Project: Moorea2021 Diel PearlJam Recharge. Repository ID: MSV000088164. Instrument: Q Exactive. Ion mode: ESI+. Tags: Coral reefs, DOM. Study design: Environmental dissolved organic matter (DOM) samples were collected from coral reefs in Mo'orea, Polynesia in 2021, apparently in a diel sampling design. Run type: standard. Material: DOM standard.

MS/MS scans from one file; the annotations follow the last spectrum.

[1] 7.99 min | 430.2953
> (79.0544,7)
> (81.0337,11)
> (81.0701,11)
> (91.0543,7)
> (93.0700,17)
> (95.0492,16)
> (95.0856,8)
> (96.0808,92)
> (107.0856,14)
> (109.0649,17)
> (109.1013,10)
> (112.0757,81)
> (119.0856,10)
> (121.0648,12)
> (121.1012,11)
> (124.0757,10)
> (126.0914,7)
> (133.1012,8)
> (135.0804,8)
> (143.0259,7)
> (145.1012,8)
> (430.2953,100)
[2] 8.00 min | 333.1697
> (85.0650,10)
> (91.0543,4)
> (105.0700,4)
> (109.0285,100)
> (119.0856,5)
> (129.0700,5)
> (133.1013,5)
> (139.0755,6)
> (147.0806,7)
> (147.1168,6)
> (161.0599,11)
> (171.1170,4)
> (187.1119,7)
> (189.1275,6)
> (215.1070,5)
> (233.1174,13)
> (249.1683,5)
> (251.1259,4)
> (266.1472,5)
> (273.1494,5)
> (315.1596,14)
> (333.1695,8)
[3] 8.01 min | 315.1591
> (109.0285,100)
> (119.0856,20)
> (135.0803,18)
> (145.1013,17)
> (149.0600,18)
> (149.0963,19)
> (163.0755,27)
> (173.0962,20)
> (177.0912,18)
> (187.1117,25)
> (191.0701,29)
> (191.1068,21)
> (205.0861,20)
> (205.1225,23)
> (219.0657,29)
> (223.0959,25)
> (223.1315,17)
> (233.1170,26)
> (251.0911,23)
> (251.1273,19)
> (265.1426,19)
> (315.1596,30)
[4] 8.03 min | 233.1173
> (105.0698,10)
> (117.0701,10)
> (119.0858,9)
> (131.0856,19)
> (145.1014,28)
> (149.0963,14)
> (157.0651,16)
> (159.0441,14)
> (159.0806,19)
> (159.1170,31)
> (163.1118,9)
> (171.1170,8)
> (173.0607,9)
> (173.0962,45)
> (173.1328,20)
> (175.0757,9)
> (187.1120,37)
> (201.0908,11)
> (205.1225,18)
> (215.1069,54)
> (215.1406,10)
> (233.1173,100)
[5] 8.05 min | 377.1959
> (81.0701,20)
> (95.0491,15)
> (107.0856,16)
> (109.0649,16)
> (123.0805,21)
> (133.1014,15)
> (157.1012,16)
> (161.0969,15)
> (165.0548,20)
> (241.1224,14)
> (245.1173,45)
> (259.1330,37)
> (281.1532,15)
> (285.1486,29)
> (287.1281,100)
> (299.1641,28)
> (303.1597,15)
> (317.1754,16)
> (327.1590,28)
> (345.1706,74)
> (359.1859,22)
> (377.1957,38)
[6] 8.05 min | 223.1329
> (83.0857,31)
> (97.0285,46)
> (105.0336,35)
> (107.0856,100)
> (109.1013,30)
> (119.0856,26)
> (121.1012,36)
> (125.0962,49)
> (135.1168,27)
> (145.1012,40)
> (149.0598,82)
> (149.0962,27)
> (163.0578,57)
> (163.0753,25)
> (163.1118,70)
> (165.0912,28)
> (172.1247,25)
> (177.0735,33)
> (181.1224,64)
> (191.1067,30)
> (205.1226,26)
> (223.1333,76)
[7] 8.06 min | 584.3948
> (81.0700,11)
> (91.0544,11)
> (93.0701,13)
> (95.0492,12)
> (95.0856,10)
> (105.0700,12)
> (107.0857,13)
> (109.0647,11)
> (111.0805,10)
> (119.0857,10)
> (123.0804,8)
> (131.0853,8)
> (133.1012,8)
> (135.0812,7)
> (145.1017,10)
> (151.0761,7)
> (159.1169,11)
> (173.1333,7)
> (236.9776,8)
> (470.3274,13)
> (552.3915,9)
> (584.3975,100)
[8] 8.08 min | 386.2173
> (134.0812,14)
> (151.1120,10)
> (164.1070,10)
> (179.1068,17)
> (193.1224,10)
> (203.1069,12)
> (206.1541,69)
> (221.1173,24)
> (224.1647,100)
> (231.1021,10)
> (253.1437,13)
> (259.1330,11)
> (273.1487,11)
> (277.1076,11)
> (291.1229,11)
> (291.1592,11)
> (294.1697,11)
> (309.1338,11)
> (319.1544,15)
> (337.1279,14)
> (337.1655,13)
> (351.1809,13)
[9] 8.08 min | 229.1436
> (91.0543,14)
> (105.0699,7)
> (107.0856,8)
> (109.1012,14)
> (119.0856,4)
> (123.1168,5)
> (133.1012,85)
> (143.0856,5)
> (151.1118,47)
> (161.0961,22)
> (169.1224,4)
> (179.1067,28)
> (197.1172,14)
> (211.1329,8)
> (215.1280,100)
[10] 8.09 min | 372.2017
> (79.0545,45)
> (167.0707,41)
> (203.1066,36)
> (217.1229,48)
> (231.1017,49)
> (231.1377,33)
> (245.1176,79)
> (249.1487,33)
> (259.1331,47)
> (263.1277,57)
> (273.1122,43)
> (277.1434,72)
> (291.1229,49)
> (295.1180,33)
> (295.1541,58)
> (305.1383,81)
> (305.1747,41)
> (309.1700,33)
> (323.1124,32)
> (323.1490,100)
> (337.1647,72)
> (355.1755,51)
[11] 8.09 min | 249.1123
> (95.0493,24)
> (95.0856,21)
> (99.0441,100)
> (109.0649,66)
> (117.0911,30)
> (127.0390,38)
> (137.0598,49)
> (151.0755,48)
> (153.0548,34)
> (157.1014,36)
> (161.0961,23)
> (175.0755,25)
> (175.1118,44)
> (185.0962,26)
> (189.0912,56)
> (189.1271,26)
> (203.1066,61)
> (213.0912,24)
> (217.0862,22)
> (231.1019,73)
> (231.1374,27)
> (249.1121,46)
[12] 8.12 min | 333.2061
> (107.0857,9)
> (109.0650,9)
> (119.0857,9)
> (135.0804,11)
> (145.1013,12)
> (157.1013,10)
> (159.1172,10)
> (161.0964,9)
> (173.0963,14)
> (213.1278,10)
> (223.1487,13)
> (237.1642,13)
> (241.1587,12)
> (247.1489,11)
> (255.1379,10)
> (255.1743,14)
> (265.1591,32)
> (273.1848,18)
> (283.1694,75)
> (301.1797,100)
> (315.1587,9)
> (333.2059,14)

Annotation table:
1 (430.2953): Ion formula C26H40NO4+; adduct and structure open. (p = 1.00).
Assigned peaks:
  79.0544 = C6H7+
  81.0337 = C5H5O+
  81.0701 = C6H9+
  91.0543 = C7H7+
  93.0700 = C7H9+
  95.0492 = C6H7O+
  95.0856 = C7H11+
  96.0808 = C6H10N+
  107.0856 = C8H11+
  109.0649 = C7H9O+
  109.1013 = C8H13+
  112.0757 = C6H10NO+
  119.0856 = C9H11+
  121.0648 = C8H9O+
  121.1012 = C9H13+
  124.0757 = C7H10NO+
  126.0914 = C7H12NO+
  133.1012 = C10H13+
  135.0804 = C9H11O+
  145.1012 = C11H13+
  430.2953 = precursor
2 (333.1697): Ion formula C19H25O5+; adduct and structure open.
Assigned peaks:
  85.0650 = C5H9O+
  91.0543 = C7H7+
  105.0700 = C8H9+
  109.0285 = C6H5O2+
  119.0856 = C9H11+
  129.0700 = C10H9+
  133.1013 = C10H13+
  139.0755 = C8H11O2+
  147.0806 = C10H11O+
  147.1168 = C11H15+
  161.0599 = C10H9O2+
  171.1170 = C13H15+
  187.1119 = C13H15O+
  189.1275 = C13H17O+
  215.1070 = C14H15O2+
  233.1174 = C14H17O3+
  273.1494 = C17H21O3+ loss of C2H4O2
  315.1596 = C19H23O4+ loss of H2O
  333.1695 = precursor
3 (315.1591): Ion formula C19H23O4+; adduct and structure open. (p = 0.96).
Assigned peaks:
  109.0285 = C6H5O2+
  119.0856 = C9H11+
  135.0803 = C9H11O+
  145.1013 = C11H13+
  149.0600 = C9H9O2+
  149.0963 = C10H13O+
  163.0755 = C10H11O2+
  173.0962 = C12H13O+
  177.0912 = C11H13O2+
  187.1117 = C13H15O+
  191.0701 = C11H11O3+
  191.1068 = C12H15O2+
  205.0861 = C12H13O3+
  205.1225 = C13H17O2+
  219.0657 = C12H11O4+ loss of C7H12
  223.0959 = C12H15O4+ loss of C7H8
  233.1170 = C14H17O3+ loss of C5H6O
  251.1273 = C14H19O4+ loss of C5H4
  265.1426 = C15H21O4+ loss of C4H2
  315.1596 = precursor
4 (233.1173): Ion formula C14H17O3+; adduct and structure open. (p = 1.00) May be an in-source fragment of 3.
Assigned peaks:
  105.0698 = C8H9+
  117.0701 = C9H9+
  119.0858 = C9H11+
  131.0856 = C10H11+
  145.1014 = C11H13+ loss of C3H4O3
  149.0963 = C10H13O+ loss of C4H4O2
  157.0651 = C11H9O+ loss of C3H8O2
  159.0441 = C10H7O2+ loss of C4H10O
  159.0806 = C11H11O+ loss of C3H6O2
  159.1170 = C12H15+ loss of C2H2O3
  163.1118 = C11H15O+ loss of C3H2O2
  171.1170 = C13H15+ loss of CH2O3
  173.0607 = C11H9O2+ loss of C3H8O
  173.0962 = C12H13O+ loss of C2H4O2
  175.0757 = C11H11O2+ loss of C3H6O
  187.1120 = C13H15O+ loss of CH2O2
  201.0908 = C13H13O2+ loss of CH4O
  205.1225 = C13H17O2+ loss of CO
  215.1069 = C14H15O2+ loss of H2O
  233.1173 = precursor
5 (377.1959): Ion formula C21H29O6+; adduct and structure open.
Assigned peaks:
  81.0701 = C6H9+
  95.0491 = C6H7O+
  107.0856 = C8H11+
  109.0649 = C7H9O+
  123.0805 = C8H11O+
  133.1014 = C10H13+
  157.1012 = C12H13+
  161.0969 = C11H13O+
  165.0548 = C9H9O3+
  241.1224 = C16H17O2+
  245.1173 = C15H17O3+
  259.1330 = C16H19O3+
  281.1532 = C19H21O2+ loss of C2H8O4
  285.1486 = C18H21O3+ loss of C3H8O3
  287.1281 = C17H19O4+ loss of C4H10O2
  299.1641 = C19H23O3+ loss of C2H6O3
  303.1597 = C18H23O4+ loss of C3H6O2
  317.1754 = C19H25O4+ loss of C2H4O2
  327.1590 = C20H23O4+ loss of CH6O2
  345.1706 = C20H25O5+ loss of CH4O
  359.1859 = C21H27O5+ loss of H2O
  377.1957 = precursor
6 (223.1329): Ion formula C13H19O3+; adduct and structure open. (p = 1.00) May be an in-source fragment of 3.
Assigned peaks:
  83.0857 = C6H11+
  97.0285 = C5H5O2+
  105.0336 = C7H5O+
  107.0856 = C8H11+
  109.1013 = C8H13+
  119.0856 = C9H11+
  121.1012 = C9H13+
  125.0962 = C8H13O+ loss of C5H6O2
  135.1168 = C10H15+ loss of C3H4O3
  145.1012 = C11H13+ loss of C2H6O3
  149.0598 = C9H9O2+ loss of C4H10O
  149.0962 = C10H13O+ loss of C3H6O2
  163.0753 = C10H11O2+ loss of C3H8O
  163.1118 = C11H15O+ loss of C2H4O2
  165.0912 = C10H13O2+ loss of C3H6O
  181.1224 = C11H17O2+ loss of C2H2O
  191.1067 = C12H15O2+ loss of CH4O
  205.1226 = C13H17O2+ loss of H2O
  223.1333 = precursor
7 (584.3948): Ion formula C35H54NO6+; adduct and structure open. (p = 0.99).
Assigned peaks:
  81.0700 = C6H9+
  91.0544 = C7H7+
  93.0701 = C7H9+
  95.0492 = C6H7O+
  95.0856 = C7H11+
  105.0700 = C8H9+
  107.0857 = C8H11+
  109.0647 = C7H9O+
  111.0805 = C7H11O+
  119.0857 = C9H11+
  123.0804 = C8H11O+
  131.0853 = C10H11+
  133.1012 = C10H13+
  135.0812 = C9H11O+
  145.1017 = C11H13+
  151.0761 = C9H11O2+
  159.1169 = C12H15+
  173.1333 = C13H17+
  470.3274 = C29H44NO4+
  584.3975 = precursor
8 (386.2173): Ion formula C19H32NO7+; adduct and structure open. (p = 0.91).
Assigned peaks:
  151.1120 = C10H15O+
  164.1070 = C10H14NO+
  179.1068 = C11H15O2+
  193.1224 = C12H17O2+
  203.1069 = C13H15O2+
  206.1541 = C13H20NO+
  221.1173 = C13H17O3+
  224.1647 = C13H22NO2+
  253.1437 = C14H21O4+
  259.1330 = C16H19O3+
  273.1487 = C17H21O3+
  291.1229 = C16H19O5+ loss of C3H13NO2
  291.1592 = C17H23O4+ loss of C2H9NO3
  294.1697 = C16H24NO4+ loss of C3H8O3
  309.1338 = C16H21O6+ loss of C3H11NO
  319.1544 = C18H23O5+ loss of CH9NO2
  337.1655 = C18H25O6+ loss of CH7NO
  351.1809 = C19H27O6+ loss of H2O + NH3
9 (229.1436): Ion formula C12H21O4+; adduct and structure open.
Assigned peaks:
  91.0543 = C7H7+
  105.0699 = C8H9+
  107.0856 = C8H11+
  109.1012 = C8H13+
  119.0856 = C9H11+
  123.1168 = C9H15+
  133.1012 = C10H13+ loss of C2H8O4
  143.0856 = C11H11+ loss of CH10O4
  151.1118 = C10H15O+ loss of C2H6O3
  161.0961 = C11H13O+ loss of CH8O3
  169.1224 = C10H17O2+ loss of C2H4O2
  179.1067 = C11H15O2+ loss of CH6O2
  197.1172 = C11H17O3+ loss of CH4O
  211.1329 = C12H19O3+ loss of H2O
  215.1280 = C11H19O4+ loss of CH2
10 (372.2017): Ion C18H30NO7+, likely [M+NH4]+ of C18H26O7; structure open. (p = 0.95).
Assigned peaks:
  79.0545 = C6H7+
  167.0707 = C9H11O3+
  203.1066 = C13H15O2+
  231.1377 = C15H19O2+
  245.1176 = C15H17O3+
  249.1487 = C15H21O3+
  259.1331 = C16H19O3+
  263.1277 = C15H19O4+
  273.1122 = C16H17O4+ loss of C2H13NO3
  277.1434 = C16H21O4+ loss of C2H9NO3
  291.1229 = C16H19O5+ loss of C2H11NO2
  295.1180 = C15H19O6+ loss of C3H11NO
  295.1541 = C16H23O5+ loss of C2H7NO2
  305.1383 = C17H21O5+ loss of CH9NO2
  309.1700 = C17H25O5+ loss of CH5NO2
  323.1490 = C17H23O6+ loss of CH7NO
  337.1647 = C18H25O6+ loss of H2O + NH3
  355.1755 = C18H27O7+ loss of NH3
11 (249.1123): Ion formula C14H17O4+; adduct and structure open.
Assigned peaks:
  95.0493 = C6H7O+
  95.0856 = C7H11+
  99.0441 = C5H7O2+
  109.0649 = C7H9O+
  117.0911 = C6H13O2+
  127.0390 = C6H7O3+
  137.0598 = C8H9O2+
  151.0755 = C9H11O2+ loss of C5H6O2
  153.0548 = C8H9O3+ loss of C6H8O
  157.1014 = C12H13+ loss of C2H4O4
  161.0961 = C11H13O+ loss of C3H4O3
  175.0755 = C11H11O2+ loss of C3H6O2
  175.1118 = C12H15O+ loss of C2H2O3
  185.0962 = C13H13O+ loss of CH2O2 + H2O
  189.0912 = C12H13O2+ loss of C2H4O2
  203.1066 = C13H15O2+ loss of CH2O2
  213.0912 = C14H13O2+ loss of 2 H2O
  217.0862 = C13H13O3+ loss of CH4O
  231.1019 = C14H15O3+ loss of H2O
  249.1121 = precursor
12 (333.2061): Ion C20H29O4+, likely [M+H]+ of C20H28O4; structure open.
Assigned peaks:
  107.0857 = C8H11+
  109.0650 = C7H9O+
  119.0857 = C9H11+
  135.0804 = C9H11O+
  145.1013 = C11H13+
  157.1013 = C12H13+
  159.1172 = C12H15+
  161.0964 = C11H13O+
  173.0963 = C12H13O+
  213.1278 = C15H17O+
  223.1487 = C17H19+
  237.1642 = C18H21+ loss of C2H8O4
  241.1587 = C17H21O+ loss of C3H8O3
  247.1489 = C19H19+ loss of CH10O4
  255.1379 = C17H19O2+ loss of C3H10O2
  255.1743 = C18H23O+ loss of C2H6O3
  265.1591 = C19H21O+ loss of CH8O3
  273.1848 = C18H25O2+ loss of C2H4O2
  283.1694 = C19H23O2+ loss of CH6O2
  301.1797 = C19H25O3+ loss of CH4O
  333.2059 = precursor
